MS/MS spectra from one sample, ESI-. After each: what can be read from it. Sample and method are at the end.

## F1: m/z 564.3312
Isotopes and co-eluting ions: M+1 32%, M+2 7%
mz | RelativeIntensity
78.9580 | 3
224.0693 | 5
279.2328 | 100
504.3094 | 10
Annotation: [M+HCOO]- of LPC 18:2, C26H50NO7P (rule-based lipid annotation). Observed at 159 s.
Assigned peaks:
- 224.0693 C7H15NO5P-
- 504.3094 C25H47NO7P-

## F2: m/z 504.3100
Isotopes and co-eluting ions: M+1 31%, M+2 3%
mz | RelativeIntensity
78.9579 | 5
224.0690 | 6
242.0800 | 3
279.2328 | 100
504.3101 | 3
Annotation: Ion C25H47NO7P-, likely [M-H]- of C25H48NO7P; structure open. Likely class: Glycerophospholipids. Confidence 0.99. Observed at 159 s.
Assigned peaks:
- 279.2328 C18H31O2-
- 504.3101 precursor
Candidates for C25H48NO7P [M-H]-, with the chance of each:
- 13% CCCCCC=CCC=CCCCCCCCC(=O)OCC(O)COP(=O)(O)OCCN(C)C (in silico)
- 13% CCCCCC=CCC=CCCCCCCCC(=O)OC(CO)COP(=O)(O)OCCN(C)C
- 74% other

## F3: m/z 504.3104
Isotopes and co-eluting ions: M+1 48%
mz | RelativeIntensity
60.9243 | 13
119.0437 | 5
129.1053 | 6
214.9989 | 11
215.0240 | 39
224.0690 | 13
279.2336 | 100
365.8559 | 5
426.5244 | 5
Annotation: Ion C25H47NO7P-, likely [M-H]- of C25H48NO7P; structure open. Likely class: Glycerophospholipids. Confidence 0.90. Observed at 171 s.
Assigned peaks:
- 279.2336 C18H31O2-
Candidates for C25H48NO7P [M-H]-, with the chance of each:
- 13% CCCCCC=CCC=CCCCCCCCC(=O)OCC(O)COP(=O)(O)OCCN(C)C (in silico)
- 13% CCCCCC=CCC=CCCCCCCCC(=O)OC(CO)COP(=O)(O)OCCN(C)C
- 74% other

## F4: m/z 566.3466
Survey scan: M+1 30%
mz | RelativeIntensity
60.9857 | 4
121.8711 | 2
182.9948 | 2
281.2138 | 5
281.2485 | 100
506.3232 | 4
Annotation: Ion formula C27H53NO9P-; adduct and structure open. Likely class: Glycerophospholipids. Confidence 0.95. Observed at 193 s.
Assigned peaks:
- 281.2138 C17H29O3-
- 281.2485 C18H33O2-

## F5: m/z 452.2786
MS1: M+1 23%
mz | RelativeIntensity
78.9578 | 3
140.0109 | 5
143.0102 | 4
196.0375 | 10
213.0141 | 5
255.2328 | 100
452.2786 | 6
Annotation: Lipid: LPE 16:0 (C21H44NO7P, [M-H]-). The spectrum gives chain length, not branching or attachment site. Observed at 201 s.

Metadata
Source: Mus musculus
MS platform: Thermo Q Exactive HF-X Orbitrap
Method: reversed phase C18 lipidomics, positive/negative switching
Extract: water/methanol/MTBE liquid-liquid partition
Strain: C57BL/6J
Material: liver
Genotype: p53 K316P mutant
Sample metadata: chromatography: Reversed phase; Acquity BEH C18 (100 x 2.1mm, 1.7um)
Title: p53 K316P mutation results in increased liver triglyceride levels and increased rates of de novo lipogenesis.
